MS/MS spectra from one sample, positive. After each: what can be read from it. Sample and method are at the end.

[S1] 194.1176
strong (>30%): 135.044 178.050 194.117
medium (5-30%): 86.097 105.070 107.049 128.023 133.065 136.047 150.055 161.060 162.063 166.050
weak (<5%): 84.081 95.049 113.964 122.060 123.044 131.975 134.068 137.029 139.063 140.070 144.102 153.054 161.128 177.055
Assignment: Composition C11H16NO2+; not identified further. Eluted at 1.6 min.
Peaks:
  84.081 = C5H10N+
  86.097 = C5H12N+
  95.049 = C6H7O+ (C5H9NO lost)
  105.070 = C8H9+ (C3H7NO2 lost)
  107.049 = C7H7O+ (C4H9NO lost)
  122.060 = C7H8NO+ (C4H8O lost)
  123.044 = C7H7O2+ (C4H9N lost)
  133.065 = C9H9O+ (C2H7NO lost)
  135.044 = C8H7O2+ (C3H9N lost)
  140.070 = C7H10NO2+ (C4H6 lost)
  144.102 = C7H14NO2+ (C4H2 lost)
  150.055 = C8H8NO2+ (C3H8 lost)
  194.117 = precursor

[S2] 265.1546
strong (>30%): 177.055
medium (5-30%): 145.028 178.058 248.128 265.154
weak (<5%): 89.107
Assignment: C14H20N2O3, seen as [M+H]+. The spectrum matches Feruloylputrescine, COc1cc(C=CC(=O)NCCCCN)ccc1O (MSI level 2). Class: Phenylpropanoids and polyketides / Cinnamic acids and derivatives. Eluted at 1.6 min.
Peaks:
  89.107 = C4H13N2+ from *NCCCCN
  145.028 = C9H5O2+
  177.055 = C10H9O3+ feruloyl acylium
  248.128 = C14H18NO3+ (NH3 lost)
  265.154 = precursor

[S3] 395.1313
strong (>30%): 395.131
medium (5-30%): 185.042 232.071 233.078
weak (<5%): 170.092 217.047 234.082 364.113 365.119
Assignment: [M+Na]+, C17H24O9, COc1cc(C=CCO)cc(OC)c1OC1OC(CO)C(O)C(O)C1O, Syringin [level 2] Isomers are not excluded. Class: Organic oxygen compounds > Organooxygen compounds. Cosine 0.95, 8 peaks. Eluted at 1.7 min.
Peaks:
  185.042 = C6H10NaO5+
  217.047 = C10H10NaO4+
  232.071 = C11H13NaO4+•
  233.078 = C11H14NaO4+
  364.113 = C16H21NaO8+•
  365.119 = C16H22NaO8+ (CH2O lost)
  395.131 = precursor

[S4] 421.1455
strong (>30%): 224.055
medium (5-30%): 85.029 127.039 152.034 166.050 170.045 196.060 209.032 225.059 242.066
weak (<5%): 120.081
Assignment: Likely formula C16H21NO11 ([M+NH4]+, ion C16H25N2O11+). Eluted at 1.8 min.
Structure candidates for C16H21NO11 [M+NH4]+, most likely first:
  COc1ccc2c(c1OC)OC(OC1OC(CO)C(O)C(O)C1O)C(=O)N2O: 0.30
  other: 0.70
Peaks:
  85.029 = C4H5O2+
  120.081 = C8H10N+
  127.039 = C6H7O3+
  152.034 = C7H6NO3+
  166.050 = C8H8NO3+
  170.045 = C7H8NO4+
  196.060 = C9H10NO4+
  209.032 = C9H7NO5+•
  224.055 = C10H10NO5+
  242.066 = C10H12NO6+

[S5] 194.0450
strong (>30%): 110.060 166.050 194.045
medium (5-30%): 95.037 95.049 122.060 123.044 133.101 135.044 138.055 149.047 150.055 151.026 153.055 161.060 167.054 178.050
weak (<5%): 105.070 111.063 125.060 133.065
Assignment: Composition C9H8NO4+; not identified further. May be an in-source fragment. Eluted at 1.8 min.
Peaks:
  95.049 = C6H7O+ (C3HNO3 lost)
  110.060 = C6H8NO+ (C3O3 lost)
  122.060 = C7H8NO+ (C2O3 lost)
  123.044 = C7H7O2+ (C2HNO2 lost)
  135.044 = C8H7O2+ (CHNO2 lost)
  138.055 = C7H8NO2+ (C2O2 lost)
  149.047 = C8H7NO2+•
  150.055 = C8H8NO2+ (CO2 lost)
  151.026 = C7H5NO3+•
  166.050 = C8H8NO3+ (CO lost)
  194.045 = precursor

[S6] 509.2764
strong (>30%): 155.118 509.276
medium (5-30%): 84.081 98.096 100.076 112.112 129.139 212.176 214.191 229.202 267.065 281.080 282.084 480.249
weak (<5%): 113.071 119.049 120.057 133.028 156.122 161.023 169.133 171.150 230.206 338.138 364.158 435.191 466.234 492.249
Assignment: Likely formula C28H36N4O5 ([M+H]+, ion C28H37N4O5+). Eluted at 1.8 min.
Peaks:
  84.081 = C5H10N+
  98.096 = C6H12N+
  100.076 = C5H10NO+
  112.112 = C7H14N+
  113.071 = C5H9N2O+
  119.049 = C8H7O+
  120.057 = C8H8O+•
  129.139 = C7H17N2+
  133.028 = C8H5O2+
  155.118 = C8H15N2O+
  161.023 = C9H5O3+
  169.133 = C9H17N2O+
  171.150 = C9H19N2O+
  212.176 = C11H22N3O+
  214.191 = C11H24N3O+
  229.202 = C11H25N4O+
  281.080 = C17H13O4+
  338.138 = C20H20NO4+
  364.158 = C25H20N2O+•
  435.191 = C25H27N2O5+ (C3H10N2 lost)
  466.234 = C26H32N3O5+ (C2H5N lost)
  480.249 = C27H34N3O5+ (CH3N lost)
  492.249 = C28H34N3O5+ (NH3 lost)
  509.276 = precursor

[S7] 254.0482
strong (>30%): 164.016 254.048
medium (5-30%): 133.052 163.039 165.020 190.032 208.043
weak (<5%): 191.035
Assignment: Likely formula C11H11NO4S ([M+H]+, ion C11H12NO4S+). Eluted at 1.9 min.
Peaks:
  133.052 = C8H7NO+•
  163.039 = C9H7O3+ (C2H5NOS lost)
  164.016 = C8H6NOS+ (C3H6O3 lost)
  190.032 = C10H8NOS+ (CH2O2 + H2O lost)
  208.043 = C10H10NO2S+ (CH2O2 lost)
  254.048 = precursor

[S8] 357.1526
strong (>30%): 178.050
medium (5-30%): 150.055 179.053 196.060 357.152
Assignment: Unknown. Eluted at 1.9 min.

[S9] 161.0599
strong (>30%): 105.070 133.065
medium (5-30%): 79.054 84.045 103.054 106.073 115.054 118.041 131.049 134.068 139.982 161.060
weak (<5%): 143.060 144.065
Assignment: Composition C10H9O2+; not identified further. Eluted at 2.0 min.
Peaks:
  79.054 = C6H7+ (C4H2O2 lost)
  103.054 = C8H7+ (C2H2O2 lost)
  105.070 = C8H9+ (C2O2 lost)
  115.054 = C9H7+ (CH2O2 lost)
  131.049 = C9H7O+ (CH2O lost)
  133.065 = C9H9O+ (CO lost)
  161.060 = precursor

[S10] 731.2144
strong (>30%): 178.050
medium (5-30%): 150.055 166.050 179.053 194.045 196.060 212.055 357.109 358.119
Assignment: No annotation. Eluted at 2.0 min.

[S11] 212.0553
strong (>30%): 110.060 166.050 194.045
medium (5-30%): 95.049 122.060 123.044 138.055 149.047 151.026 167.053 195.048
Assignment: Composition C9H10NO5+; not identified further. Eluted at 2.0 min.
Peaks:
  95.049 = C6H7O+
  110.060 = C6H8NO+
  122.060 = C7H8NO+ (C2H2O4 lost)
  123.044 = C7H7O2+ (C2H3NO3 lost)
  138.055 = C7H8NO2+ (C2H2O3 lost)
  166.050 = C8H8NO3+ (CH2O2 lost)
  194.045 = C9H8NO4+ (H2O lost)

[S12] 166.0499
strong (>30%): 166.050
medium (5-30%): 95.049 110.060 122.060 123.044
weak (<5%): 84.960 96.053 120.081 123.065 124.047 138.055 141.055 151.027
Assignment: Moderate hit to Coixol, c1cc(OC)cc2oc(=O)[nH]c12; C8H7NO3 as [M+H]+. The formula is firmer than the structure. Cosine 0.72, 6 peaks. Co-elutes with S10, which gives this ion as a fragment: possibly formed in the source. Eluted at 2.0 min.
Peaks:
  95.049 = C6H7O+ (C2HNO2 lost)
  110.060 = C6H8NO+ (C2O2 lost)
  122.060 = C7H8NO+ (CO2 lost)
  123.044 = C7H7O2+ (HNCO lost)
  138.055 = C7H8NO2+ (CO lost)
  151.027 = C7H5NO3+•
  166.050 = precursor

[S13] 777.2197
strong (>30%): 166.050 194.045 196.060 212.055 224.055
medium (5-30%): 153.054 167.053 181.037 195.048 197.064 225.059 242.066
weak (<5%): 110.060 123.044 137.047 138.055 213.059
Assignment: No annotation. Eluted at 2.0 min.

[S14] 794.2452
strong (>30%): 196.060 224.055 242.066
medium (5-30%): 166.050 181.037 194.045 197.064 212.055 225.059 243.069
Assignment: Unknown. Eluted at 2.0 min.

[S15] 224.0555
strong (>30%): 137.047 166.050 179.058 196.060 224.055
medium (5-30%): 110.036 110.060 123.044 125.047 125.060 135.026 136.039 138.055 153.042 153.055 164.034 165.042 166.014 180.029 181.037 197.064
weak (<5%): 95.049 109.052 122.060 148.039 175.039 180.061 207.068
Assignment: Composition C10H10NO5+; not identified further. Eluted at 2.1 min.
Peaks:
  95.049 = C6H7O+
  110.036 = C6H6O2+•
  110.060 = C6H8NO+
  122.060 = C7H8NO+
  123.044 = C7H7O2+
  125.060 = C7H9O2+ (C3HNO3 lost)
  136.039 = C7H6NO2+ (C3H4O3 lost)
  137.047 = C7H7NO2+•
  138.055 = C7H8NO2+ (C3H2O3 lost)
  148.039 = C8H6NO2+ (C2H4O3 lost)
  153.042 = C7H7NO3+•
  153.055 = C8H9O3+ (C2HNO2 lost)
  164.034 = C8H6NO3+ (C2H4O2 lost)
  166.014 = C7H4NO4+ (C3H6O lost)
  166.050 = C8H8NO3+ (C2H2O2 lost)
  179.058 = C9H9NO3+•
  180.029 = C8H6NO4+ (C2H4O lost)
  181.037 = C8H7NO4+•
  196.060 = C9H10NO4+ (CO lost)
  224.055 = precursor

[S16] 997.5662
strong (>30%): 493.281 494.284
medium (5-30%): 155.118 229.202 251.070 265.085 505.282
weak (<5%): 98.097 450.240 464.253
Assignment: Unassigned. Eluted at 2.2 min.

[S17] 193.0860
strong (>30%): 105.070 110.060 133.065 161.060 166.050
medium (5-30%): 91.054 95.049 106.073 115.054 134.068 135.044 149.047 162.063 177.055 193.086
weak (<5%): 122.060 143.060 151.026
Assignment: Composition C11H13O3+; not identified further. Likely class: Phenols. May be an in-source fragment. Eluted at 2.2 min.
Peaks:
  91.054 = C7H7+
  95.049 = C6H7O+ (C5H6O2 lost)
  105.070 = C8H9+ (C3H4O3 lost)
  115.054 = C9H7+ (C2H6O3 lost)
  133.065 = C9H9O+ (C2H4O2 lost)
  135.044 = C8H7O2+ (C3H6O lost)
  161.060 = C10H9O2+ (CH4O lost)
  177.055 = C10H9O3+ (CH4 lost)
  193.086 = precursor

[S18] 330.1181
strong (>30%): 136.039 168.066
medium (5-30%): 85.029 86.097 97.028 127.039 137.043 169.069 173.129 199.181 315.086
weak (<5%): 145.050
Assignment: Likely formula C14H19NO8 ([M+H]+, ion C14H20NO8+). Eluted at 2.3 min.
Structure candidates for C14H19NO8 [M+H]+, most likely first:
  COC(=O)c1cccc(OC2OC(CO)C(O)C(O)C2O)c1N (in silico): 0.15
  COC(=O)c1cc(N)ccc1OC1OC(CO)C(O)C(O)C1O: 0.09
  other: 0.76
Peaks:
  85.029 = C4H5O2+
  86.097 = C5H12N+
  97.028 = C5H5O2+
  127.039 = C6H7O3+
  136.039 = C7H6NO2+
  145.050 = C6H9O4+
  168.066 = C8H10NO3+

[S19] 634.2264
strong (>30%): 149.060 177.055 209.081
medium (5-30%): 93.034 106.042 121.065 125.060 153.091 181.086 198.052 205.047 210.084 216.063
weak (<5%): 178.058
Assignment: No annotation. Eluted at 2.3 min.

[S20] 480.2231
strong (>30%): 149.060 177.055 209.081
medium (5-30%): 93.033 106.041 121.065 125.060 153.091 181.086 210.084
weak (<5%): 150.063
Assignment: Likely formula C24H30O9 ([M+NH4]+, ion C24H34NO9+). Eluted at 2.4 min.
Peaks:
  93.033 = C6H5O+
  121.065 = C8H9O+
  125.060 = C7H9O2+
  149.060 = C9H9O2+
  153.091 = C9H13O2+
  177.055 = C10H9O3+
  181.086 = C10H13O3+
  209.081 = C11H13O4+

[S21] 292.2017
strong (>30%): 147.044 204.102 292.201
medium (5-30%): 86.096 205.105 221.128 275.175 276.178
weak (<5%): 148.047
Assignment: Composition C16H26N3O2+; not identified further. May be an in-source fragment. Eluted at 2.5 min.
Peaks:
  86.096 = C5H12N+
  147.044 = C9H7O2+
  204.102 = C12H14NO2+ (C4H12N2 lost)
  221.128 = C12H17N2O2+ (C4H9N lost)
  275.175 = C16H23N2O2+ (NH3 lost)
  292.201 = precursor

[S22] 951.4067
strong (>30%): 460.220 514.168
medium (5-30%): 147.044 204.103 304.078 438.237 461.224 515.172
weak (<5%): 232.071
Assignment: Unknown. Eluted at 2.5 min.

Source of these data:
Sample origin: Zea mays with Bacillus subtilis
MS platform: Q-Exactive
Preparation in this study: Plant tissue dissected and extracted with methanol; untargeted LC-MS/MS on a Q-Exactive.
Sample: treatment: Bacillus subtilis inoculation; material: corn plant tissue; extract: methanol
Data set: Corn-Bacillus Interaction V
Tags: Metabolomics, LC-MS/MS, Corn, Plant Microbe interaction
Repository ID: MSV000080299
